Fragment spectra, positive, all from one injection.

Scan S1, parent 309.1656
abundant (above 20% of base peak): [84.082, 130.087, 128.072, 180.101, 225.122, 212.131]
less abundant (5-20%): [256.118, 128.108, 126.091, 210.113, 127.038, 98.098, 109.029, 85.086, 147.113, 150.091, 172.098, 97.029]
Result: C12H25N2O7+; most likely C12H24N2O7 as [M+H]+. No structure assigned. Class: Carboxylic acids and derivatives. RT = 0.2 min.
Assigned peaks: 256.118: C12H18NO5+ | 225.122: C11H17N2O3+ | 212.131: C11H18NO3+ | 210.113: C11H16NO3+ | 172.098: C8H14NO3+ | 150.091: C9H12NO+ | 147.113: C6H15N2O2+ | 130.087: C6H12NO2+ | 128.108: C7H14NO+ | 128.072: C6H10NO2+ | 127.038: C6H7O3+ | 126.091: C7H12NO+ | 109.029: C6H5O2+ | 98.098: C6H12N+ | 97.029: C5H5O2+ | 84.082: C5H10N+
Possible structures for C12H24N2O7 [M+H]+ (probability): fructosyl-lysine, NC(CCCCNCC(=O)C(O)C(O)C(O)CO)C(=O)O (49%) | NC(CCCCNC(C=O)C(O)C(O)C(O)CO)C(=O)O (9%) | NC(CCCCNC1OC(CO)C(O)C(O)C1O)C(=O)O (7%) | NC(CCCCNC1(CO)OC(CO)C(O)C1O)C(=O)O (3%) | Glucoselysine, NC(CCCCNC1C(O)OC(CO)C(O)C1O)C(=O)O (3%) | none of these (29%)

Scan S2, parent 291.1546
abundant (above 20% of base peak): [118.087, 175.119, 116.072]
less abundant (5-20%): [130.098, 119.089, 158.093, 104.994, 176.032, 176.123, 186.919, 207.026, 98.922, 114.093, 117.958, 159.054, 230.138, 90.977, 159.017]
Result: Composition C12H23N2O6+; not identified further. Another ion of the same compound would help confirm this. RT = 0.2 min.
Assigned peaks: 230.138: C11H20NO4+ | 159.054: C9H7N2O+ | 118.087: C5H12NO2+ | 116.072: C5H10NO2+ | 114.093: C6H12NO+

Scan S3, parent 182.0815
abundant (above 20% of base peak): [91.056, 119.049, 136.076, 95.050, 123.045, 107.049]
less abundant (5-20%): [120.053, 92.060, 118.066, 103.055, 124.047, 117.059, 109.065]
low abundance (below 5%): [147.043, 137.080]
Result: Level 2: Tyrosine | C9H11NO3 | [M+H]+ | NC(Cc1ccc(O)cc1)C(=O)O. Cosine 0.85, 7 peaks. RT = 0.4 min.
Assigned peaks: 136.076: C8H10NO+ tyrosine immonium | 123.045: C7H7O2+ | 119.049: C8H7O+ | 107.049: C7H7O+ hydroxybenzyl | 95.050: C6H7O+ (*c1ccc(O)cc1) | 91.056: C7H7+ benzyl/tropylium

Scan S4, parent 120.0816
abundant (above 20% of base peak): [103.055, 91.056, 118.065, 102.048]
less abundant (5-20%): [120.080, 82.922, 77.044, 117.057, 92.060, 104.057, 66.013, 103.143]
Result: Composition C8H10N+; not identified further. RT = 0.5 min.
Assigned peaks: 120.080: C8H10N+ precursor | 103.055: C8H7+ | 91.056: C7H7+

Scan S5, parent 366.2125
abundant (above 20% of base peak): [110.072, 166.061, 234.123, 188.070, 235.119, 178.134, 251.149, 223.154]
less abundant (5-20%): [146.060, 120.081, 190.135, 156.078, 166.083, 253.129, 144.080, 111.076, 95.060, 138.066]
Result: C17H28N5O4+; most likely C17H27N5O4 as [M+H]+. No structure assigned. RT = 0.6 min.
Assigned peaks: 253.129: C11H17N4O3+ | 251.149: C12H19N4O2+ | 235.119: C11H15N4O2+ | 223.154: C11H19N4O+ | 190.135: C11H16N3+ | 188.070: C11H10NO2+ | 178.134: C10H16N3+ | 166.083: C4H12N3O4+ | 166.061: C7H8N3O2+ | 156.078: C6H10N3O2+ | 146.060: C9H8NO+ | 144.080: C10H10N+ | 138.066: C6H8N3O+ | 120.081: C8H10N+ | 110.072: C5H8N3+ | 95.060: C5H7N2+
Possible structures for C17H27N5O4 [M+H]+ (probability): CC(C)CC(N)C(=O)NC(Cc1cnc[nH]1)C(=O)N1CCCC1C(=O)O (47%) | CCC(C)C(N)C(=O)NC(Cc1cnc[nH]1)C(=O)N1CCCC1C(=O)O (11%) | none of these (42%)

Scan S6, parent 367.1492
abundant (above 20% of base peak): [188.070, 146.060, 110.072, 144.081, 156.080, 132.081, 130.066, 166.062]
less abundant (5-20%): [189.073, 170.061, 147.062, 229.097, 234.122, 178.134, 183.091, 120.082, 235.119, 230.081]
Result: [M+H]+ of C17H22N2O7. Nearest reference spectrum 1-beta-D-Glucopyranosyl-L-tryptophan, OC1C(O)C(O)C(CO)OC1n1cc(CC(N)C(=O)O)c2ccccc21; the fit is partial, so an isomer is as likely. RT = 0.7 min.
Assigned peaks: 230.081: C13H12NO3+ | 229.097: C13H13N2O2+ | 188.070: C11H10NO2+ | 183.091: C12H11N2+ | 170.061: C11H8NO+ | 156.080: C11H10N+ | 146.060: C9H8NO+ | 144.081: C10H10N+ | 132.081: C9H10N+ | 130.066: C9H8N+

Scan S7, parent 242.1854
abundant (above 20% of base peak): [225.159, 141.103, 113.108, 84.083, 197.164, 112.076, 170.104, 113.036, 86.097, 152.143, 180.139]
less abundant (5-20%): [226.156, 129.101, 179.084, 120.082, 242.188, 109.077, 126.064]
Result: Composition C12H24N3O2+; not identified further. Class: Carboxylic acids and derivatives. RT = 0.7 min.
Assigned peaks: 242.188: C12H24N3O2+ precursor | 226.156: C11H20N3O2+ | 225.159: C12H21N2O2+ | 197.164: C11H21N2O+ | 180.139: C11H18NO+ | 152.143: C10H18N+ | 141.103: C7H13N2O+ | 129.101: C6H13N2O+ | 120.082: C8H10N+ | 113.108: C6H13N2+ | 113.036: C4H5N2O2+ | 112.076: C6H10NO+ | 109.077: C6H9N2+ | 86.097: C5H12N+

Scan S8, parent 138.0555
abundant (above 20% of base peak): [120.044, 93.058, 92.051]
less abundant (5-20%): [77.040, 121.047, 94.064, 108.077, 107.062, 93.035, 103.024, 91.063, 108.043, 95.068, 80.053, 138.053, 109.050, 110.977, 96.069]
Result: Composition C7H8NO2+; not identified further. RT = 0.8 min.
Assigned peaks: 120.044: C7H6NO+ | 108.043: C6H6NO+ | 93.035: C6H5O+ | 92.051: C6H6N+ | 77.040: C6H5+

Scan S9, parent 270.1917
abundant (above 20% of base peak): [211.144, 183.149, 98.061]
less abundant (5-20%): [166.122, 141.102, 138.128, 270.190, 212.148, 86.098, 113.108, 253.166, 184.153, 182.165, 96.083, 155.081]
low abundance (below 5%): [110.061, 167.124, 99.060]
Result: C12H24N5O2+; most likely C12H23N5O2 as [M+H]+. No structure assigned. Class: Carboxylic acids and derivatives. RT = 0.9 min.
Assigned peaks: 253.166: C12H21N4O2+ | 211.144: C11H19N2O2+ | 183.149: C10H19N2O+ | 182.165: C10H20N3+ | 155.081: C7H11N2O2+ | 141.102: C7H13N2O+ | 138.128: C9H16N+ | 113.108: C6H13N2+ | 110.061: C6H8NO+ | 98.061: C5H8NO+ | 96.083: C6H10N+ | 86.098: C5H12N+
Possible structures for C12H23N5O2 [M+H]+ (probability): cyclo(L-Leu-Arg), CC(C)CC1NC(=O)C(CCCNC(=N)N)NC1=O (44%) | CCC(C)C1NC(=O)C(CCCNC(=N)N)NC1=O (in silico) (7%) | none of these (49%)

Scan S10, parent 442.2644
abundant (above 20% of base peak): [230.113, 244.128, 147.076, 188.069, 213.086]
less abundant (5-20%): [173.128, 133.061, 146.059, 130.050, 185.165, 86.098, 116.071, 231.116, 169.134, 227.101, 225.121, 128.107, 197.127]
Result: C20H36N5O6+; most likely C20H35N5O6 as [M+H]+. No structure assigned. RT = 1.0 min.
Assigned peaks: 225.121: C6H17N4O5+ | 197.127: C5H17N4O4+ | 185.165: C10H21N2O+ | 169.134: C9H17N2O+ | 147.076: C5H11N2O3+ | 146.059: C9H8NO+ | 133.061: C4H9N2O3+ | 130.050: C5H8NO3+ | 128.107: C7H14NO+ | 116.071: C5H10NO2+ | 86.098: C5H12N+
Possible structures for C20H35N5O6 [M+H]+ (probability): CCC(C)C(N)C(=O)NC(C(=O)N1CCCC1C(=O)NC(CC(N)=O)C(=O)O)C(C)C (in silico) (8%) | CC(C)CC(N)C(=O)NC(C(=O)N1CCCC1C(=O)NC(CC(N)=O)C(=O)O)C(C)C (in silico) (4%) | none of these (88%)

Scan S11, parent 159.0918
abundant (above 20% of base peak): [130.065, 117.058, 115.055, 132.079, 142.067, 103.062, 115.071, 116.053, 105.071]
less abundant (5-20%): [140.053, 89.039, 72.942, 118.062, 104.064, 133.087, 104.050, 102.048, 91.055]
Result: C10H11N2+; most likely C10H10N2 as [M+H]+. No structure assigned. Class: Indoles and derivatives. RT = 1.0 min.
Assigned peaks: 142.067: C10H8N+ | 132.079: C9H10N+ | 130.065: C9H8N+ | 115.055: C9H7+ | 105.071: C8H9+ | 104.050: C7H6N+ | 91.055: C7H7+ | 89.039: C7H5+
Possible structures for C10H10N2 [M+H]+ (probability): 1,2,3,4-tetrahydropyrrolo[2,3-b]indole, c1ccc2c3c([nH]c2c1)NCC3 (39%) | 3-(aziridin-2-yl)-1H-indole, c1ccc2c(C3CN3)c[nH]c2c1 (10%) | 2-(1H-indol-3-yl)ethanimine, N=CCc1c[nH]c2ccccc12 (6%) | none of these (45%)

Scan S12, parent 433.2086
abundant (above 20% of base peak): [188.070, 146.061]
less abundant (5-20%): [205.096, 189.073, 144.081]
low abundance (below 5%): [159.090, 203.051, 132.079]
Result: C21H29N4O6+; most likely C21H28N4O6 as [M+H]+. No structure assigned. RT = 1.1 min.
Assigned peaks: 205.096: C11H13N2O2+ | 188.070: C11H10NO2+ | 146.061: C9H8NO+ | 144.081: C10H10N+

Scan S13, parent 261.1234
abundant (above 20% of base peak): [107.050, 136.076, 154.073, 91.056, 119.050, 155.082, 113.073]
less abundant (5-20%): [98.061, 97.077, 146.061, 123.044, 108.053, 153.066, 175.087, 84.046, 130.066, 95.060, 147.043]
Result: [M+H]+ of C14H16N2O3. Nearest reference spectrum cyclo(tyrosyl-prolyl), O=C1NC(Cc2ccc(O)cc2)C(=O)N2CCCC12; the fit is partial, so an isomer is as likely. (Organic acids and derivatives / Carboxylic acids and derivatives). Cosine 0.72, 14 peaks. RT = 1.2 min.
Assigned peaks: 155.082: C7H11N2O2+ | 153.066: C7H9N2O2+ | 147.043: C9H7O2+ | 136.076: C8H10NO+ | 119.050: C8H7O+ | 113.073: C5H9N2O+ | 107.050: C7H7O+ | 98.061: C5H8NO+ | 91.056: C7H7+

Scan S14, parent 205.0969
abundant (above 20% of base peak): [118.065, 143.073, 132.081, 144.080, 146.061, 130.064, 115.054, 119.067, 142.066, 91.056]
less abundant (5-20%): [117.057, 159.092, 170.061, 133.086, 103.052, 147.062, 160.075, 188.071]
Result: Level 3: C11H12N2O2 | [M+H]+ | Tryptophan or isomer | NC(Cc1c[nH]c2ccccc12)C(=O)O. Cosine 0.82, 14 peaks. RT = 1.2 min.
Assigned peaks: 188.071: C11H10NO2+ | 170.061: C11H8NO+ | 159.092: C10H11N2+ | 146.061: C9H8NO+ | 144.080: C10H10N+ | 142.066: C10H8N+ | 132.081: C9H10N+ | 130.064: C9H8N+ | 118.065: C8H8N+ | 115.054: C9H7+ | 91.056: C7H7+

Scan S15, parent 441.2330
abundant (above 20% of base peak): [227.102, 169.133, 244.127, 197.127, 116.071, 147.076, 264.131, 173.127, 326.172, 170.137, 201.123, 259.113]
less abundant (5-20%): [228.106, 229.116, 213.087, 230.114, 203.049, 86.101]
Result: C20H33N4O7+; most likely C20H32N4O7 as [M+H]+. No structure assigned. RT = 1.2 min.
Assigned peaks: 326.172: C15H24N3O5+ | 244.127: C10H18N3O4+ | 230.114: C9H16N3O4+ | 229.116: C5H17N4O6+ | 227.102: C10H15N2O4+ | 213.087: C9H13N2O4+ | 201.123: C9H17N2O3+ | 197.127: C10H17N2O2+ | 169.133: C9H17N2O+ | 147.076: C5H11N2O3+ | 116.071: C5H10NO2+
Possible structures for C20H32N4O7 [M+H]+ (probability): CC(C)C(NC(=O)C1CCCN1)C(=O)NC(CCC(=O)O)C(=O)N1CCCC1C(=O)O (in silico) (14%) | none of these (86%)

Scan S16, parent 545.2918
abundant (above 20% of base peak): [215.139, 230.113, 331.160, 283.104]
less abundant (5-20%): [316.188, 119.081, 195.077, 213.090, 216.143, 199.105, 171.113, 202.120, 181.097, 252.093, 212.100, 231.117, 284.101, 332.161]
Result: C23H41N6O9+; most likely C23H40N6O9 as [M+H]+. No structure assigned. Class: Carboxylic acids and derivatives. RT = 1.2 min.
Assigned peaks: 252.093: C6H14N5O6+ | 215.139: C10H19N2O3+ | 202.120: C8H16N3O3+ | 199.105: C4H15N4O5+ | 195.077: C9H11N2O3+ | 181.097: C9H13N2O2+ | 171.113: C8H15N2O2+
Possible structures for C23H40N6O9 [M+H]+ (probability): CC(C)C(NC(=O)C1CCCN1C(=O)C(NC(=O)C(CCC(N)=O)NC(=O)C(N)C(C)O)C(C)O)C(=O)O (in silico) (22%) | none of these (78%)

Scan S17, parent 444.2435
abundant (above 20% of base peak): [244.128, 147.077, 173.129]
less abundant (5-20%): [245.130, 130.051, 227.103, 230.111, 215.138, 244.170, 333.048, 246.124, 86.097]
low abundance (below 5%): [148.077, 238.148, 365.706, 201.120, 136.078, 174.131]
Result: C19H34N5O7+; most likely C19H33N5O7 as [M+H]+. No structure assigned. RT = 1.6 min.
Assigned peaks: 244.170: C16H22NO+ | 227.103: C10H15N2O4+ | 173.129: C8H17N2O2+ | 147.077: C5H11N2O3+ | 130.051: C5H8NO3+ | 86.097: C5H12N+
Possible structures for C19H33N5O7 [M+H]+ (probability): CCC(C)C(NC(=O)C(N)CO)C(=O)N1CCCC1C(=O)NC(CCC(N)=O)C(=O)O (in silico) (13%) | CC(C)CC(NC(=O)C(N)CO)C(=O)N1CCCC1C(=O)NC(CCC(N)=O)C(=O)O (in silico) (6%) | none of these (81%)

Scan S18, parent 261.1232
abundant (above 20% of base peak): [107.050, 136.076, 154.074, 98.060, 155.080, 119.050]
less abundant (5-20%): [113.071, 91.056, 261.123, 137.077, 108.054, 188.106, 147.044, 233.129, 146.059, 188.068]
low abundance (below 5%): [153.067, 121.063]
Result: Formula C14H16N2O3, ion [M+H]+. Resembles cyclo(tyrosyl-prolyl) (O=C1NC(Cc2ccc(O)cc2)C(=O)N2CCCC12) but not peak for peak; possibly an isomer. Belongs to Organic acids and derivatives > Carboxylic acids and derivatives. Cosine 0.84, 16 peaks. RT = 1.7 min.
Assigned peaks: 261.123: C14H17N2O3+ precursor | 233.129: C13H17N2O2+ | 188.106: C12H14NO+ | 153.067: C7H9N2O2+ | 147.044: C9H7O2+ | 136.076: C8H10NO+ | 119.050: C8H7O+ | 113.071: C5H9N2O+ | 107.050: C7H7O+ | 98.060: C5H8NO+ | 91.056: C7H7+

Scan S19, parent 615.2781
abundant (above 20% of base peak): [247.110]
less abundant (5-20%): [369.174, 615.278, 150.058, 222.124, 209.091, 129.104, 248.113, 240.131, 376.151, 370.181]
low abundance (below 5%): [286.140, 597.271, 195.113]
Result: C26H43N6O9S+; most likely C26H42N6O9S as [M+H]+. No structure assigned. Class: Polypeptides. RT = 1.7 min.
Assigned peaks: 615.278: C26H43N6O9S+ precursor | 597.271: C26H41N6O8S+ | 222.124: C11H16N3O2+ | 195.113: C10H15N2O2+ | 150.058: C5H12NO2S+ | 129.104: C6H13N2O+
Possible structures for C26H42N6O9S [M+H]+ (probability): CSCCC(NC(=O)C1CCCN1C(=O)C(CCC(=O)O)NC(=O)C(CCCCN)NC(=O)C1CCC(=O)N1)C(=O)O (in silico) (20%) | none of these (80%)

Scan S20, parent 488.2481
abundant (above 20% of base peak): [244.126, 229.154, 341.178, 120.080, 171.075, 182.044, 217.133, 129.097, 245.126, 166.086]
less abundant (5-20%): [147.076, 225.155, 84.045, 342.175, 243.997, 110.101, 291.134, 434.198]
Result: Not annotated. RT = 2.2 min

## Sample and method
Species: Staphylococcus aureus
Mass spectrometer: maxis
Preparation in this study: Untargeted reversed-phase C18 HRLC-MS/MS on a Bruker maxis instrument.
Medium: RPMI
Data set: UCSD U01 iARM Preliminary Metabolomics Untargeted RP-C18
